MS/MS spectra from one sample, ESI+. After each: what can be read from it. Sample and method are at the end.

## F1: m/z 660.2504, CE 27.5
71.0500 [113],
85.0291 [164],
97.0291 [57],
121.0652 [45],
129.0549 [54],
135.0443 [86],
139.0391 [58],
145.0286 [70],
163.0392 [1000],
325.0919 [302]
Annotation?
C29H42NO16+; most likely C29H38O16 as [M+NH4]+. No structure assigned. (p = 0.94).
Peak formulas, by exact mass: 325.0919: C15H17O8+; 163.0392: C9H7O3+; 145.0286: C9H5O2+; 139.0391: C7H7O3+; 135.0443: C8H7O2+; 129.0549: C6H9O3+; 121.0652: C8H9O+; 97.0291: C5H5O2+; 85.0291: C4H5O2+; 71.0500: C4H7O+

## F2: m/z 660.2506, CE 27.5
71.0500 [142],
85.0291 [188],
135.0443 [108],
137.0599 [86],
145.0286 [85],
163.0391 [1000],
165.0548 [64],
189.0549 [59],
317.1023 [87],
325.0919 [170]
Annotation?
C29H42NO16+; most likely C29H38O16 as [M+NH4]+. No structure assigned. (p = 0.95).
Peak formulas, by exact mass: 325.0919: C15H17O8+; 317.1023: C17H17O6+; 189.0549: C11H9O3+; 165.0548: C9H9O3+; 163.0391: C9H7O3+; 145.0286: C9H5O2+; 137.0599: C8H9O2+; 135.0443: C8H7O2+; 85.0291: C4H5O2+; 71.0500: C4H7O+

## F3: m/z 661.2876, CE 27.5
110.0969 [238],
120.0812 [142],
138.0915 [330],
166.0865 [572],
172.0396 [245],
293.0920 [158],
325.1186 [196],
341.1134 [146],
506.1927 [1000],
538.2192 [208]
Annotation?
C35H41N4O9+; most likely C35H40N4O9 as [M+H]+. No structure assigned. Class: Tetrapyrroles and derivatives. (p = 0.99).
Peak formulas, by exact mass: 538.2192: C28H32N3O8+; 506.1927: C27H28N3O7+; 341.1134: C18H17N2O5+; 325.1186: C18H17N2O4+; 293.0920: C17H13N2O3+; 172.0396: C10H6NO2+; 166.0865: C9H12NO2+; 138.0915: C8H12NO+; 120.0812: C8H10N+; 110.0969: C7H12N+

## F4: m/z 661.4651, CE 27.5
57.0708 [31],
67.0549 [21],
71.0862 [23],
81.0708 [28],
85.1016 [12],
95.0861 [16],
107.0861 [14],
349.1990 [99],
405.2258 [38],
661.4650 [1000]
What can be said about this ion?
C37H66NaO8+; most likely C37H66O8 as [M+Na]+. No structure assigned. (p = 0.91).
Peak formulas, by exact mass: 661.4650: C37H66NaO8+ precursor; 405.2258: C21H34NaO6+; 349.1990: C18H30NaO5+; 107.0861: C8H11+; 95.0861: C7H11+; 85.1016: C6H13+; 81.0708: C6H9+; 71.0862: C5H11+; 67.0549: C5H7+; 57.0708: C4H9+
Candidates for C37H66O8 [M+Na]+, with the chance of each: 0.07 CCCCCCCCCCCCCCCC(=O)OCC(O)COC(=O)CC=CCC1C(O)CC(O)C1C=CC(O)CCCCC; 0.06 CCCCCC(O)C=CC1C(O)CC(O)C1CC=CCC(=O)OCC(O)COC(=O)CCCCCCCCCCCCC(C)C; 0.87 other

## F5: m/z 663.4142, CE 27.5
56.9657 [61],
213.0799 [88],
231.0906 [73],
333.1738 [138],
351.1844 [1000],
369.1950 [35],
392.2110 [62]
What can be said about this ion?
No confident match or formula.

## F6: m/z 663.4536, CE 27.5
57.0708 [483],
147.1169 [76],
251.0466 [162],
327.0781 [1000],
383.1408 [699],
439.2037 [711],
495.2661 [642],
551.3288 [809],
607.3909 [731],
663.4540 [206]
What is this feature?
No confident match or formula.

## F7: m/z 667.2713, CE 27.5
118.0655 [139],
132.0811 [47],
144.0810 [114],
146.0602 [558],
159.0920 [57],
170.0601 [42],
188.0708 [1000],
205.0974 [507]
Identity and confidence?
Composition C32H39N6O10+; not identified further. (p = 1.00).
Peak formulas, by exact mass: 205.0974: C11H13N2O2+; 188.0708: C11H10NO2+; 170.0601: C11H8NO+; 159.0920: C10H11N2+; 146.0602: C9H8NO+; 144.0810: C10H10N+; 132.0811: C9H10N+; 118.0655: C8H8N+
Candidates for C16H19N3O5 [2M+H]+, with the chance of each: 0.30 Golotimod, NC(CCC(=O)NC(Cc1c[nH]c2ccccc12)C(=O)O)C(=O)O; 0.70 other

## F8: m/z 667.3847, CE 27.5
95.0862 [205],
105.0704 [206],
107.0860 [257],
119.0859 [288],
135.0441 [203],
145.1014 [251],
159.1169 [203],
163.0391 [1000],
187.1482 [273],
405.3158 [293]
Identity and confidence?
C39H55O9+; most likely C39H54O9 as [M+H]+. No structure assigned. (p = 0.96).
Peak formulas, by exact mass: 405.3158: C29H41O+; 187.1482: C14H19+; 163.0391: C9H7O3+; 159.1169: C12H15+; 145.1014: C11H13+; 135.0441: C8H7O2+; 119.0859: C9H11+; 107.0860: C8H11+; 105.0704: C8H9+; 95.0862: C7H11+
Candidates for C39H54O9 [M+H]+, with the chance of each: 0.09 CC1(C)CCC2(C(=O)O)CCC3(C)C(=CCC4C5(C)CC(O)C(O)C(C)(COC(=O)C=Cc6ccc(O)c(O)c6)C5CCC43C)C2C1O (in silico); 0.03 CC1CCC2(C(=O)O)CCC3(C)C(=CCC4C5(C)CC(O)C(OC(=O)C=Cc6ccc(O)c(O)c6)C(C)(CO)C5CCC43C)C2C1(C)O (in silico); 0.88 other

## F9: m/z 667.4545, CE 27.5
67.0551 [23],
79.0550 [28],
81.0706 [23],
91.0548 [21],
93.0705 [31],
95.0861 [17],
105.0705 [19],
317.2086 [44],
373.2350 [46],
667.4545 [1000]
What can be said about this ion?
C39H64NaO7+; most likely C39H64O7 as [M+Na]+. No structure assigned. (p = 0.98).
Peak formulas, by exact mass: 667.4545: C39H64NaO7+ precursor; 373.2350: C21H34NaO4+; 317.2086: C18H30NaO3+; 105.0705: C8H9+; 95.0861: C7H11+; 93.0705: C7H9+; 91.0548: C7H7+; 81.0706: C6H9+; 79.0550: C6H7+; 67.0551: C5H7+
Candidates for C39H64O7 [M+Na]+, with the chance of each: 0.41 DG(9D3/9D3/0:0), CCCc1oc(CCCCCCCCC(=O)OCC(CO)OC(=O)CCCCCCCCc2oc(CCC)c(C)c2C)c(C)c1C; 0.07 CCCCCCc1ccc(CCCCCCCC(=O)OCC(O)COC(=O)CCCCCCCc2ccc(CCCCCC)o2)o1; 0.04 CCCc1oc(CCCCCCCCC(=O)OCC(O)COC(=O)CCCCCCCCc2oc(CCC)c(C)c2C)c(C)c1C (in silico); 0.48 other

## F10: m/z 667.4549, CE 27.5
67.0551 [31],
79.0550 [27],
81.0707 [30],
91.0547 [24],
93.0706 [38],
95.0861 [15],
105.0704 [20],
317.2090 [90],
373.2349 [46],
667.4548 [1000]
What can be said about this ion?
C39H64NaO7+; most likely C39H64O7 as [M+Na]+. No structure assigned. (p = 0.98).
Peak formulas, by exact mass: 667.4548: C39H64NaO7+ precursor; 373.2349: C21H34NaO4+; 317.2090: C18H30NaO3+; 105.0704: C8H9+; 95.0861: C7H11+; 93.0706: C7H9+; 91.0547: C7H7+; 81.0707: C6H9+; 79.0550: C6H7+; 67.0551: C5H7+
Candidates for C39H64O7 [M+Na]+, with the chance of each: 0.41 DG(9D3/9D3/0:0), CCCc1oc(CCCCCCCCC(=O)OCC(CO)OC(=O)CCCCCCCCc2oc(CCC)c(C)c2C)c(C)c1C; 0.07 CCCCCCc1ccc(CCCCCCCC(=O)OCC(O)COC(=O)CCCCCCCc2ccc(CCCCCC)o2)o1; 0.04 CCCc1oc(CCCCCCCCC(=O)OCC(O)COC(=O)CCCCCCCCc2oc(CCC)c(C)c2C)c(C)c1C (in silico); 0.48 other

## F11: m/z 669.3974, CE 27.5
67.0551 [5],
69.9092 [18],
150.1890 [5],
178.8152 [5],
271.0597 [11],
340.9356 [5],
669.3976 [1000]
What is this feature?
Unassigned.

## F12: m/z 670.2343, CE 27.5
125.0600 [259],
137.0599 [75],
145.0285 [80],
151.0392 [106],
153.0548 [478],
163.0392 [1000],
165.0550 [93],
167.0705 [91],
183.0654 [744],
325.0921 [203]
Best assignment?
C30H40NO16+; most likely C30H36O16 as [M+NH4]+. No structure assigned. (p = 0.90).
Peak formulas, by exact mass: 325.0921: C15H17O8+; 183.0654: C9H11O4+; 167.0705: C9H11O3+; 165.0550: C9H9O3+; 163.0392: C9H7O3+; 153.0548: C8H9O3+; 151.0392: C8H7O3+; 145.0285: C9H5O2+; 137.0599: C8H9O2+; 125.0600: C7H9O2+

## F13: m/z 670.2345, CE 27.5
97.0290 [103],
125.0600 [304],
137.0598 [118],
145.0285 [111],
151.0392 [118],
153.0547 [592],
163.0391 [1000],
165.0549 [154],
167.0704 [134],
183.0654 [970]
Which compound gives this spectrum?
C30H40NO16+; most likely C30H36O16 as [M+NH4]+. No structure assigned. (p = 0.89).
Peak formulas, by exact mass: 183.0654: C9H11O4+; 167.0704: C9H11O3+; 165.0549: C9H9O3+; 163.0391: C9H7O3+; 153.0547: C8H9O3+; 151.0392: C8H7O3+; 145.0285: C9H5O2+; 137.0598: C8H9O2+; 125.0600: C7H9O2+; 97.0290: C5H5O2+

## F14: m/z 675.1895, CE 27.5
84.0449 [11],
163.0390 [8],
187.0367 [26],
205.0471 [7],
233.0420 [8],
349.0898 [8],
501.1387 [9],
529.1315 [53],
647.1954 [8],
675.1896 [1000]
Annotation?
C30H36NaO16+; most likely C30H36O16 as [M+Na]+. No structure assigned. (p = 0.99).
Peak formulas, by exact mass: 675.1896: C30H36NaO16+ precursor; 647.1954: C29H36NaO15+ (loss of CO); 529.1315: C24H26NaO12+; 349.0898: C15H18NaO8+; 233.0420: C10H10NaO5+; 205.0471: C9H10NaO4+; 187.0367: C9H8NaO3+; 163.0390: C9H7O3+

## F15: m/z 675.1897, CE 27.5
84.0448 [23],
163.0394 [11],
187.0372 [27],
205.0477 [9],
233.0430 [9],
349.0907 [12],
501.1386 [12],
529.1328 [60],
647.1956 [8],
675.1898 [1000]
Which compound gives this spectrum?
C30H36NaO16+; most likely C30H36O16 as [M+Na]+. No structure assigned. (p = 0.97).
Peak formulas, by exact mass: 675.1898: C30H36NaO16+ precursor; 647.1956: C29H36NaO15+ (loss of CO); 529.1328: C24H26NaO12+; 349.0907: C15H18NaO8+; 233.0430: C10H10NaO5+; 205.0477: C9H10NaO4+; 187.0372: C9H8NaO3+; 163.0394: C9H7O3+

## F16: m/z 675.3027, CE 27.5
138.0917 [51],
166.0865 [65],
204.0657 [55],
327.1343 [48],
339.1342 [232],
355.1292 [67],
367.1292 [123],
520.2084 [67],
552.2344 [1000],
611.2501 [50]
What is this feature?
C36H43N4O9+; most likely C36H42N4O9 as [M+H]+. No structure assigned. (p = 0.97).
Peak formulas, by exact mass: 611.2501: C34H35N4O7+ (loss of C2H8O2); 552.2344: C29H34N3O8+; 520.2084: C28H30N3O7+; 367.1292: C20H19N2O5+; 355.1292: C19H19N2O5+; 339.1342: C19H19N2O4+; 327.1343: C18H19N2O4+; 204.0657: C11H10NO3+; 166.0865: C9H12NO2+; 138.0917: C8H12NO+

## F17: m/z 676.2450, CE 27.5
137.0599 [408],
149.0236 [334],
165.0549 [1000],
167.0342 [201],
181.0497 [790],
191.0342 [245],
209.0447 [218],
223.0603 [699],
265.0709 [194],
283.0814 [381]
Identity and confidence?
C29H42NO17+; most likely C29H38O17 as [M+NH4]+. No structure assigned. (p = 0.99).
Peak formulas, by exact mass: 283.0814: C13H15O7+; 265.0709: C13H13O6+; 223.0603: C11H11O5+; 209.0447: C10H9O5+; 191.0342: C10H7O4+; 181.0497: C9H9O4+; 167.0342: C8H7O4+; 165.0549: C9H9O3+; 149.0236: C8H5O3+; 137.0599: C8H9O2+

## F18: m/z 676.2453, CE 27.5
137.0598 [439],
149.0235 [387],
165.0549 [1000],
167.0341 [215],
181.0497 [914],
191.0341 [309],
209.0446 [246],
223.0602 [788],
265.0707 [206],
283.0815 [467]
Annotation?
C29H42NO17+; most likely C29H38O17 as [M+NH4]+. No structure assigned. (p = 0.99).
Peak formulas, by exact mass: 283.0815: C13H15O7+; 265.0707: C13H13O6+; 223.0602: C11H11O5+; 209.0446: C10H9O5+; 191.0341: C10H7O4+; 181.0497: C9H9O4+; 167.0341: C8H7O4+; 165.0549: C9H9O3+; 149.0235: C8H5O3+; 137.0598: C8H9O2+

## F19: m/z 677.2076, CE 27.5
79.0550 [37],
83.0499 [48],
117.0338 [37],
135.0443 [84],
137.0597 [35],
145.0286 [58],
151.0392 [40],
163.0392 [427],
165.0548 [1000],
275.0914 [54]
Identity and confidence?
Tentative composition C32H37O16+. (p = 0.76).
Peak formulas, by exact mass: 275.0914: C15H15O5+; 165.0548: C9H9O3+; 163.0392: C9H7O3+; 151.0392: C8H7O3+; 145.0286: C9H5O2+; 135.0443: C8H7O2+; 83.0499: C5H7O+

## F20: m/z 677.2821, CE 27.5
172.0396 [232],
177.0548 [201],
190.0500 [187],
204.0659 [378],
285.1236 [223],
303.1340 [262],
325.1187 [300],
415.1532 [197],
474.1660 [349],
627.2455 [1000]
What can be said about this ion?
C35H41N4O10+; most likely C35H40N4O10 as [M+H]+. No structure assigned. Class: Tetrapyrroles and derivatives. (p = 0.96).
Peak formulas, by exact mass: 627.2455: C34H35N4O8+ (loss of CH6O2); 474.1660: C26H24N3O6+; 415.1532: C24H21N3O4+•; 325.1187: C18H17N2O4+; 303.1340: C16H19N2O4+; 285.1236: C16H17N2O3+; 204.0659: C11H10NO3+; 190.0500: C10H8NO3+; 177.0548: C10H9O3+; 172.0396: C10H6NO2+

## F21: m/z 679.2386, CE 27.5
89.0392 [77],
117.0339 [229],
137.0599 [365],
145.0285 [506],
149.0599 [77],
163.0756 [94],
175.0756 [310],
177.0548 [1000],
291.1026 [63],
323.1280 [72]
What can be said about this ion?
Composition C36H39O13+; not identified further. (p = 0.98).
Peak formulas, by exact mass: 323.1280: C20H19O4+; 291.1026: C19H15O3+; 177.0548: C10H9O3+; 175.0756: C11H11O2+; 163.0756: C10H11O2+; 149.0599: C9H9O2+; 145.0285: C9H5O2+; 137.0599: C8H9O2+; 117.0339: C8H5O+; 89.0392: C7H5+

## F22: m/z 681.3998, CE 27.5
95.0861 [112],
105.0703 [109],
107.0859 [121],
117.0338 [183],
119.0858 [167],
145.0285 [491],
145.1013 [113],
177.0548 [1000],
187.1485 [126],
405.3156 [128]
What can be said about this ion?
C40H57O9+; most likely C40H56O9 as [M+H]+. No structure assigned. (p = 0.95).
Peak formulas, by exact mass: 405.3156: C29H41O+; 187.1485: C14H19+; 177.0548: C10H9O3+; 145.1013: C11H13+; 145.0285: C9H5O2+; 119.0858: C9H11+; 117.0338: C8H5O+; 107.0859: C8H11+; 105.0703: C8H9+; 95.0861: C7H11+

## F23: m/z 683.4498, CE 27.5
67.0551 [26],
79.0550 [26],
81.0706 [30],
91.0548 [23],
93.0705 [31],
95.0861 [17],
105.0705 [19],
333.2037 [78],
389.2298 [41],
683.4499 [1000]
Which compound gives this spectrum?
C39H64NaO8+; most likely C39H64O8 as [M+Na]+. No structure assigned. (p = 0.93).
Peak formulas, by exact mass: 683.4499: C39H64NaO8+ precursor; 389.2298: C21H34NaO5+; 333.2037: C18H30NaO4+; 105.0705: C8H9+; 95.0861: C7H11+; 93.0705: C7H9+; 91.0548: C7H7+; 81.0706: C6H9+; 79.0550: C6H7+; 67.0551: C5H7+

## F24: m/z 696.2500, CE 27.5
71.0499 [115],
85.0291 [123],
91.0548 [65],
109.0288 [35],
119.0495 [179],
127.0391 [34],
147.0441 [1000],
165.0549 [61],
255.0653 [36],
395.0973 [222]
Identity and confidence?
C32H42NO16+; most likely C32H38O16 as [M+NH4]+. No structure assigned. (p = 0.98).
Peak formulas, by exact mass: 395.0973: C18H19O10+; 165.0549: C9H9O3+; 147.0441: C9H7O2+; 119.0495: C8H7O+; 91.0548: C7H7+; 85.0291: C4H5O2+; 71.0499: C4H7O+

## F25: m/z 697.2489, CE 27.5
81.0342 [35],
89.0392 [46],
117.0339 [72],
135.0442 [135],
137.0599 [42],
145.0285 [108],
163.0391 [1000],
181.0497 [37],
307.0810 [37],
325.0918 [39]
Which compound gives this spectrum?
Composition C36H41O14+; not identified further. (p = 0.96).
Peak formulas, by exact mass: 163.0391: C9H7O3+; 145.0285: C9H5O2+; 137.0599: C8H9O2+; 135.0442: C8H7O2+; 117.0339: C8H5O+; 89.0392: C7H5+

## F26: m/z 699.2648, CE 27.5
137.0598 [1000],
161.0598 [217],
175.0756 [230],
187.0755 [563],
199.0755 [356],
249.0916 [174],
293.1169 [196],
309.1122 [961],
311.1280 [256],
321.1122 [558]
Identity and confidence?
Composition C36H43O14+; not identified further. (p = 0.93).
Peak formulas, by exact mass: 321.1122: C20H17O4+; 311.1280: C19H19O4+; 309.1122: C19H17O4+; 293.1169: C19H17O3+; 249.0916: C17H13O2+; 199.0755: C13H11O2+; 187.0755: C12H11O2+; 175.0756: C11H11O2+; 161.0598: C10H9O2+; 137.0598: C8H9O2+

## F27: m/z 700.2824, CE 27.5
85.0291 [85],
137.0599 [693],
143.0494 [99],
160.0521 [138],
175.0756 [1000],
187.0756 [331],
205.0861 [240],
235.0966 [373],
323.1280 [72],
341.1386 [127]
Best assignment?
Level 2: Pinoresinol diglucoside | C32H42O16 | [M+NH4]+ | COc1cc(C2OCC3C(c4ccc(OC5OC(CO)C(O)C(O)C5O)c(OC)c4)OCC23)ccc1OC1OC(CO)C(O)C(O)C1O Regioisomers cannot be ruled out by MS2.
Peak formulas, by exact mass: 341.1386: C20H21O5+; 323.1280: C20H19O4+; 235.0966: C13H15O4+; 205.0861: C12H13O3+; 187.0756: C12H11O2+; 175.0756: C11H11O2+; 160.0521: C10H8O2+•; 143.0494: C10H7O+; 137.0599: C8H9O2+; 85.0291: C4H5O2+

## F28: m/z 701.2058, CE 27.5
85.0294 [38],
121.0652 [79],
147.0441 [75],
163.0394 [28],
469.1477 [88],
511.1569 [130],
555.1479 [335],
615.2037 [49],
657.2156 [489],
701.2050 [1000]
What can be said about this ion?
C32H38NaO16+; most likely C32H38O16 as [M+Na]+. No structure assigned. (p = 0.95).
Peak formulas, by exact mass: 701.2050: C32H38NaO16+ precursor; 657.2156: C31H38NaO14+ (loss of CO2); 555.1479: C26H28NaO12+; 469.1477: C23H26NaO9+; 163.0394: C9H7O3+; 147.0441: C9H7O2+; 121.0652: C8H9O+; 85.0294: C4H5O2+

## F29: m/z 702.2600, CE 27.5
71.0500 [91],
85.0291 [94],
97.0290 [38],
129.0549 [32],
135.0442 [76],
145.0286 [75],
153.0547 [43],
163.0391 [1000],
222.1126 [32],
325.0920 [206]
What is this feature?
C31H44NO17+; most likely C31H40O17 as [M+NH4]+. No structure assigned. (p = 0.93).
Peak formulas, by exact mass: 325.0920: C15H17O8+; 163.0391: C9H7O3+; 153.0547: C8H9O3+; 145.0286: C9H5O2+; 135.0442: C8H7O2+; 85.0291: C4H5O2+; 71.0500: C4H7O+

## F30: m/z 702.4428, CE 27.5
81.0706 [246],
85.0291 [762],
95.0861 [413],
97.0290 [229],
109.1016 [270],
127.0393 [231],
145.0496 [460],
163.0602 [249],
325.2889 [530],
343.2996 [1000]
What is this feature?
C36H64NO12+; most likely C36H60O12 as [M+NH4]+. No structure assigned. (p = 0.99).
Peak formulas, by exact mass: 343.2996: C24H39O+; 325.2889: C24H37+; 163.0602: C6H11O5+; 145.0496: C6H9O4+; 127.0393: C6H7O3+; 109.1016: C8H13+; 97.0290: C5H5O2+; 95.0861: C7H11+; 85.0291: C4H5O2+; 81.0706: C6H9+

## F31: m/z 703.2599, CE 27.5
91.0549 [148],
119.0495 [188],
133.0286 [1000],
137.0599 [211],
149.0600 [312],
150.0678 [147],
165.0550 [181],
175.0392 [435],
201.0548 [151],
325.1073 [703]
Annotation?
Tentative composition C35H43O15+. (p = 0.86).
Peak formulas, by exact mass: 325.1073: C19H17O5+; 201.0548: C12H9O3+; 175.0392: C10H7O3+; 165.0550: C9H9O3+; 150.0678: C9H10O2+•; 149.0600: C9H9O2+; 137.0599: C8H9O2+; 133.0286: C8H5O2+; 119.0495: C8H7O+; 91.0549: C7H7+

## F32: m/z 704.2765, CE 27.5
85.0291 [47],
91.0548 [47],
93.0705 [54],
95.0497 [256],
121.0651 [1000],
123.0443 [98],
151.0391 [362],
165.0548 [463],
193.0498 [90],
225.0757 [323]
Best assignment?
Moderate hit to Nuezhenide, c1cc(CCOC2OC(COC(=O)CC3C(C(=O)OC)=COC(OC4OC(CO)C(O)C(O)C4O)C3=CC)C(O)C(O)C2O)ccc1O; C31H42O17 as [M+NH4]+. The formula is firmer than the structure. The isomer Excelside b (CC=C1C(OC2OC(COC3OC(CO)C(O)C(O)C3O)C(O)C(O)C2O)OC=C(C(=O)OC)C1CC(=O)OCCc1ccc(O)cc1) fits about as well.
Peak formulas, by exact mass: 225.0757: C11H13O5+; 193.0498: C10H9O4+; 165.0548: C9H9O3+; 151.0391: C8H7O3+; 123.0443: C7H7O2+; 121.0651: C8H9O+; 95.0497: C6H7O+; 91.0548: C7H7+; 85.0291: C4H5O2+

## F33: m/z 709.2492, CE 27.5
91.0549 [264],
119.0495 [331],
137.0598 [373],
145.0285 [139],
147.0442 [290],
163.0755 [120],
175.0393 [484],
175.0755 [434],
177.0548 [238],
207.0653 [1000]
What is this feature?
Composition C37H41O14+; not identified further. (p = 0.96).
Peak formulas, by exact mass: 207.0653: C11H11O4+; 177.0548: C10H9O3+; 175.0755: C11H11O2+; 175.0393: C10H7O3+; 163.0755: C10H11O2+; 147.0442: C9H7O2+; 145.0285: C9H5O2+; 137.0598: C8H9O2+; 119.0495: C8H7O+; 91.0549: C7H7+

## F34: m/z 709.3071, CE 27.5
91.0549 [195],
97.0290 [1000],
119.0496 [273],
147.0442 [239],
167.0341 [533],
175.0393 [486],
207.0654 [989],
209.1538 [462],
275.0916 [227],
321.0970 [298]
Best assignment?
Composition C35H49O15+; not identified further. (p = 0.98).
Peak formulas, by exact mass: 321.0970: C16H17O7+; 275.0916: C15H15O5+; 209.1538: C13H21O2+; 207.0654: C11H11O4+; 175.0393: C10H7O3+; 167.0341: C8H7O4+; 147.0442: C9H7O2+; 119.0496: C8H7O+; 97.0290: C5H5O2+; 91.0549: C7H7+

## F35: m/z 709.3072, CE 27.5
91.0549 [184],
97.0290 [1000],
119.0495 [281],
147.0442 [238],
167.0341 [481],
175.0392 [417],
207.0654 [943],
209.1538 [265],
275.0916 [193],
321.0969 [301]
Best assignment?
Composition C35H49O15+; not identified further. (p = 0.98).
Peak formulas, by exact mass: 321.0969: C16H17O7+; 275.0916: C15H15O5+; 209.1538: C13H21O2+; 207.0654: C11H11O4+; 175.0392: C10H7O3+; 167.0341: C8H7O4+; 147.0442: C9H7O2+; 119.0495: C8H7O+; 97.0290: C5H5O2+; 91.0549: C7H7+

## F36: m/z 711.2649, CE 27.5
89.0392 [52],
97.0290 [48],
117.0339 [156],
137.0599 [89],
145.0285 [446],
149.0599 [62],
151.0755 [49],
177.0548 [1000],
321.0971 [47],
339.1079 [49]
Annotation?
Composition C37H43O14+; not identified further. (p = 0.98).
Peak formulas, by exact mass: 339.1079: C16H19O8+; 321.0971: C16H17O7+; 177.0548: C10H9O3+; 151.0755: C9H11O2+; 149.0599: C9H9O2+; 145.0285: C9H5O2+; 137.0599: C8H9O2+; 117.0339: C8H5O+; 97.0290: C5H5O2+; 89.0392: C7H5+

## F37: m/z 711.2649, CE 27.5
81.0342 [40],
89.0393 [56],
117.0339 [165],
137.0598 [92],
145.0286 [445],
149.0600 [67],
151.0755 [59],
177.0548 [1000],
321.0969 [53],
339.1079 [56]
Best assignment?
Composition C37H43O14+; not identified further. (p = 0.98).
Peak formulas, by exact mass: 339.1079: C16H19O8+; 321.0969: C16H17O7+; 177.0548: C10H9O3+; 151.0755: C9H11O2+; 149.0600: C9H9O2+; 145.0286: C9H5O2+; 137.0598: C8H9O2+; 117.0339: C8H5O+; 89.0393: C7H5+; 81.0342: C5H5O+

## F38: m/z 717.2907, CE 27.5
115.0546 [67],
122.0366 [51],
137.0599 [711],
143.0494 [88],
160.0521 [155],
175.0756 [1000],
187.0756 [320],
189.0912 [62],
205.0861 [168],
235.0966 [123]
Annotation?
Composition C40H45O12+; not identified further. (p = 0.99).
Peak formulas, by exact mass: 235.0966: C13H15O4+; 205.0861: C12H13O3+; 189.0912: C12H13O2+; 187.0756: C12H11O2+; 175.0756: C11H11O2+; 160.0521: C10H8O2+•; 143.0494: C10H7O+; 137.0599: C8H9O2+; 115.0546: C9H7+
Candidates for C20H22O6 [2M+H]+, with the chance of each: 0.30 pinoresinol, COc1cc(C2OCC3C(c4ccc(O)c(OC)c4)OCC23)ccc1O; 0.04 COc1ccc(C2OCC3C(c4ccc(OC)c(O)c4)OCC23)cc1O; 0.66 other

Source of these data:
Organism listed for the study: Osmanthus fragrans
MS platform: Q Exactive
Study: Reference metabolome of Osmanthus fragrans, several tissues, redundant spectra removed
